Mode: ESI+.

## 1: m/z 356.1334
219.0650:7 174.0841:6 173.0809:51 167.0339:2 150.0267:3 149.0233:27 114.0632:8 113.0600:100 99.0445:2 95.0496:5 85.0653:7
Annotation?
Ion C16H22NO8+, likely [M+NH4]+ of C16H18O8; structure open. Estimated probability 0.97. It comes off at 204 s.
Assigned peaks: 85.0653 C5H9O+ | 95.0496 C6H7O+ | 113.0600 C6H9O2+ | 173.0809 C8H13O4+ | 219.0650 C12H11O4+

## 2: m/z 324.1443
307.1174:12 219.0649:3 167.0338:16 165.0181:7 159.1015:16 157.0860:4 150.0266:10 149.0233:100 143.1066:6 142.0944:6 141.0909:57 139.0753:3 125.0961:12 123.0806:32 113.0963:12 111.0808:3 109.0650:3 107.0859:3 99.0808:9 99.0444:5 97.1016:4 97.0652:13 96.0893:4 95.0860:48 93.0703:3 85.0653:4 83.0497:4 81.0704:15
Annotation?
Ion C16H22NO6+, likely [M+NH4]+ of C16H18O6; structure open. Class: Benzene and substituted derivatives. Estimated probability 0.99. It comes off at 205 s.
Assigned peaks: 81.0704 C6H9+ | 95.0860 C7H11+ | 97.0652 C6H9O+ | 97.1016 C7H13+ | 99.0444 C5H7O2+ | 99.0808 C6H11O+ | 113.0963 C7H13O+ | 141.0909 C8H13O2+ | 143.1066 C8H15O2+ | 159.1015 C8H15O3+ | 165.0181 C8H5O4+ | 167.0338 C8H7O4+ | 307.1174 C16H19O6+ loss of NH3

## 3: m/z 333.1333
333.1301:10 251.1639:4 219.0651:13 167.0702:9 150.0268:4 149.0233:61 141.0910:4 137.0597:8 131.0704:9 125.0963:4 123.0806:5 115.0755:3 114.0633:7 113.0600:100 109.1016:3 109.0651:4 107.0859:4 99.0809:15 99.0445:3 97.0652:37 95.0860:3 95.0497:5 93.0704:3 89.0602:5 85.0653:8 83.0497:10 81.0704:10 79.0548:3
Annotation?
Best ion formula, uncertain: C18H21O6+. Estimated probability 0.50. It comes off at 215 s.
Assigned peaks: 81.0704 C6H9+ | 83.0497 C5H7O+ | 85.0653 C5H9O+ | 89.0602 C4H9O2+ | 95.0497 C6H7O+ | 97.0652 C6H9O+ | 99.0809 C6H11O+ | 107.0859 C8H11+ | 113.0600 C6H9O2+ | 131.0704 C6H11O3+ | 137.0597 C8H9O2+ | 141.0910 C8H13O2+ | 167.0702 C9H11O3+ | 219.0651 C12H11O4+ | 333.1301 C18H21O6+ precursor

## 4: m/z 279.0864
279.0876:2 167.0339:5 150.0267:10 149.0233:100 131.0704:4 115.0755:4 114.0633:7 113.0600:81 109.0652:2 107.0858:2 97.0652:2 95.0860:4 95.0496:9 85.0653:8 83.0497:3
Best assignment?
Best ion formula, uncertain: C14H15O6+. Estimated probability 0.58. It comes off at 215 s.
Assigned peaks: 85.0653 C5H9O+ | 95.0496 C6H7O+ | 113.0600 C6H9O2+ | 131.0704 C6H11O3+ | 167.0339 C8H7O4+ | 279.0876 C14H15O6+ precursor

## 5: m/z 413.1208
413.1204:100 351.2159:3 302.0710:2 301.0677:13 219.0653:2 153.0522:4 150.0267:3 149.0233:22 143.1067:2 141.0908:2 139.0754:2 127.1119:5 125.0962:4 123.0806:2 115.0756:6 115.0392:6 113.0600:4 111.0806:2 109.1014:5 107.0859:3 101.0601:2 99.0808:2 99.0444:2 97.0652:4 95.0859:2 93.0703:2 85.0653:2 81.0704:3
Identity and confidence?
Ion C20H22NaO8+, likely [M+Na]+ of C20H22O8; structure open. Estimated probability 0.91. It comes off at 222 s.
Chance of each structure for C20H22O8 [M+Na]+: C=CCOC(=O)C(C)OC(=O)c1ccccc1C(=O)OC(C)C(=O)OCC=C 0.07 | CCOC(=O)C(C)=COC(=O)c1ccccc1C(=O)OC=C(C)C(=O)OCC 0.06 | C=C(C)C(=O)C(O)COC(=O)c1ccccc1C(=O)OCC(O)C(=O)C(=C)C 0.05 | C=C(CCCO)C(=O)OC(=O)c1ccccc1C(=O)OC(=O)C(=C)CCCO 0.03 | bis(2-hydroxy-3-oxohex-4-enyl) benzene-1,2-dicarboxylate, CC=CC(=O)C(O)COC(=O)c1ccccc1C(=O)OCC(O)C(=O)C=CC 0.03 | none of these 0.76
Assigned peaks: 81.0704 C6H9+ | 85.0653 C5H9O+ | 93.0703 C7H9+ | 95.0859 C7H11+ | 97.0652 C6H9O+ | 99.0444 C5H7O2+ | 99.0808 C6H11O+ | 101.0601 C5H9O2+ | 107.0859 C8H11+ | 109.1014 C8H13+ | 111.0806 C7H11O+ | 113.0600 C6H9O2+ | 115.0392 C5H7O3+ | 115.0756 C6H11O2+ | 127.1119 C8H15O+ | 139.0754 C8H11O2+ | 141.0908 C8H13O2+ | 143.1067 C8H15O2+ | 153.0522 C6H10NaO3+ | 219.0653 C12H11O4+ | 301.0677 C14H14NaO6+ | 413.1204 C20H22NaO8+ precursor

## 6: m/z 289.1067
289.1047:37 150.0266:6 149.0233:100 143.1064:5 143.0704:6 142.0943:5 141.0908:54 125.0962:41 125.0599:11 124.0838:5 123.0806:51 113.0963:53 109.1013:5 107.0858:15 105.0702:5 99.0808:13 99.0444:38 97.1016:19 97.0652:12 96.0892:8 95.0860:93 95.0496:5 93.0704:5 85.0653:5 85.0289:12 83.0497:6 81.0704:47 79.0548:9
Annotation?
Best ion formula, uncertain: C16H17O5+. Estimated probability 0.67. It comes off at 223 s.
Assigned peaks: 79.0548 C6H7+ | 81.0704 C6H9+ | 83.0497 C5H7O+ | 85.0289 C4H5O2+ | 85.0653 C5H9O+ | 93.0704 C7H9+ | 95.0496 C6H7O+ | 95.0860 C7H11+ | 97.0652 C6H9O+ | 99.0444 C5H7O2+ | 99.0808 C6H11O+ | 105.0702 C8H9+ | 107.0858 C8H11+ | 109.1013 C8H13+ | 125.0599 C7H9O2+ | 141.0908 C8H13O2+ | 143.0704 C7H11O3+ | 289.1047 C16H17O5+ precursor

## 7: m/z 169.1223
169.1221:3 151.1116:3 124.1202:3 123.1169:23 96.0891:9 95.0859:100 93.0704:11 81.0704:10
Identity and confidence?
Composition C10H17O2+; not identified further. Estimated probability 1.00. It comes off at 229 s.
Assigned peaks: 81.0704 C6H9+ loss of C4H8O2 | 93.0704 C7H9+ loss of C3H8O2 | 95.0859 C7H11+ loss of C3H6O2 | 123.1169 C9H15+ loss of CH2O2 | 169.1221 C10H17O2+ precursor

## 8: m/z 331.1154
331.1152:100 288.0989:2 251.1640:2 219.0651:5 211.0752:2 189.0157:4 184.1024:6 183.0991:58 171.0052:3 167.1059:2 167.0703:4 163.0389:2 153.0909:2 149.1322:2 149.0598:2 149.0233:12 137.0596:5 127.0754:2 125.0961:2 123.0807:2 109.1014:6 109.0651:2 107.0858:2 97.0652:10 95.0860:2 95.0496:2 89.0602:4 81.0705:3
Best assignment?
Ion C16H20NaO6+, likely [M+Na]+ of C16H20O6; structure open. Estimated probability 0.98. It comes off at 230 s.
Assigned peaks: 81.0705 C6H9+ | 89.0602 C4H9O2+ | 95.0860 C7H11+ | 97.0652 C6H9O+ | 109.1014 C8H13+ | 127.0754 C7H11O2+ | 137.0596 C8H9O2+ | 167.0703 C9H11O3+ | 183.0991 C8H16NaO3+ | 189.0157 C8H6NaO4+ | 219.0651 C12H11O4+ | 331.1152 C16H20NaO6+ precursor

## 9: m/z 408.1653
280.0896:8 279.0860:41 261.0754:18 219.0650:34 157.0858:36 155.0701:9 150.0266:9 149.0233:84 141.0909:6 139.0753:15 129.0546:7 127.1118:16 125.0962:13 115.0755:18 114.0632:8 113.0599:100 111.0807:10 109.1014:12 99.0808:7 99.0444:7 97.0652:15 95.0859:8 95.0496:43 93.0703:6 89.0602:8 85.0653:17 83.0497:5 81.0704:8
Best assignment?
Ion C20H26NO8+, likely [M+NH4]+ of C20H22O8; structure open. Estimated probability 0.96. It comes off at 230 s.
Assigned peaks: 81.0704 C6H9+ | 83.0497 C5H7O+ | 85.0653 C5H9O+ | 89.0602 C4H9O2+ | 93.0703 C7H9+ | 95.0496 C6H7O+ | 95.0859 C7H11+ | 97.0652 C6H9O+ | 99.0444 C5H7O2+ | 99.0808 C6H11O+ | 109.1014 C8H13+ | 111.0807 C7H11O+ | 113.0599 C6H9O2+ | 115.0755 C6H11O2+ | 127.1118 C8H15O+ | 129.0546 C6H9O3+ | 139.0753 C8H11O2+ | 141.0909 C8H13O2+ | 155.0701 C8H11O3+ | 157.0858 C8H13O3+ | 219.0650 C12H11O4+ | 261.0754 C14H13O5+ | 279.0860 C14H15O6+

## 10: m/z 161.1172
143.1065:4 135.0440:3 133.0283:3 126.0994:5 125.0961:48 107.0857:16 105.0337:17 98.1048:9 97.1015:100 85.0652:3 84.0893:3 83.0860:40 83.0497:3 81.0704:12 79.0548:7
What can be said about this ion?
Ion C8H17O3+, likely [M+H]+ of C8H16O3; structure open. Estimated probability 0.94. It comes off at 232 s.
Chance of each structure for C8H16O3 [M+H]+: 3-Hydroxyoctanoic acid, CCCCCC(O)CC(=O)O 0.26 | 8-Hydroxyoctanoic acid, O=C(O)CCCCCCCO 0.18 | 7-Hydroxyoctanoic acid, CC(O)CCCCCC(=O)O 0.10 | none of these 0.46
Assigned peaks: 79.0548 C6H7+ loss of C2H10O3 | 81.0704 C6H9+ loss of C2H8O3 | 83.0860 C6H11+ loss of C2H6O3 | 97.1015 C7H13+ loss of CH2O2 + H2O | 107.0857 C8H11+ loss of 3 H2O | 143.1065 C8H15O2+ loss of H2O

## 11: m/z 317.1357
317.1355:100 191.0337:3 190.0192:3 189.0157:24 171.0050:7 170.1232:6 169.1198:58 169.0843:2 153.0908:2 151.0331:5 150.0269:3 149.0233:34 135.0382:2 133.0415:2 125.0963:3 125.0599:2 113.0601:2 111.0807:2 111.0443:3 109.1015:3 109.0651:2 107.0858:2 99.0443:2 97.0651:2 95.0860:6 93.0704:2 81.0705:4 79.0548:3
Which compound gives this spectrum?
Ion C16H22NaO5+, likely [M+Na]+ of C16H22O5; structure open. Estimated probability 0.99. It comes off at 235 s.
Chance of each structure for C16H22O5 [M+Na]+: Mono(2-ethyl-5-hydroxyhexyl)phthalate, CCC(CCC(C)O)COC(=O)c1ccccc1C(=O)O 0.12 | none of these 0.88
Assigned peaks: 79.0548 C6H7+ | 81.0705 C6H9+ | 95.0860 C7H11+ | 107.0858 C8H11+ | 109.1015 C8H13+ | 111.0443 C6H7O2+ | 169.1198 C8H18NaO2+ | 189.0157 C8H6NaO4+ | 191.0337 C10H7O4+ | 317.1355 C16H22NaO5+ precursor

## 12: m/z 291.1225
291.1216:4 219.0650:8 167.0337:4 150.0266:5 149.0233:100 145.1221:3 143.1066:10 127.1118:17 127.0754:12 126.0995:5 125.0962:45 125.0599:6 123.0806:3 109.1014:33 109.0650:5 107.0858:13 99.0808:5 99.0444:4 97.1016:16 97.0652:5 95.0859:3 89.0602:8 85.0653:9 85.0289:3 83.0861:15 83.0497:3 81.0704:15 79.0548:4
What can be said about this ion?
Composition C16H19O5+; not identified further. Estimated probability 0.99. It comes off at 236 s.
Assigned peaks: 79.0548 C6H7+ | 81.0704 C6H9+ | 83.0861 C6H11+ | 85.0653 C5H9O+ | 89.0602 C4H9O2+ | 97.0652 C6H9O+ | 97.1016 C7H13+ | 99.0808 C6H11O+ | 107.0858 C8H11+ | 109.0650 C7H9O+ | 109.1014 C8H13+ | 125.0599 C7H9O2+ | 127.0754 C7H11O2+ | 127.1118 C8H15O+ | 143.1066 C8H15O2+ | 219.0650 C12H11O4+ loss of C4H8O | 291.1216 C16H19O5+ precursor

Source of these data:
Source given for the study: Bike
MS platform: Q Exactive
Study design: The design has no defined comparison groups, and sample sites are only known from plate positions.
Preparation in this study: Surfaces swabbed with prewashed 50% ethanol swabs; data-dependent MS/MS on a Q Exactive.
Sample metadata: extract: 50% ethanol swab; setting: bike and helmet surfaces; material: swab of bike, helmet or lock surface
Study: Wide MS Course Human Habitat Group 1
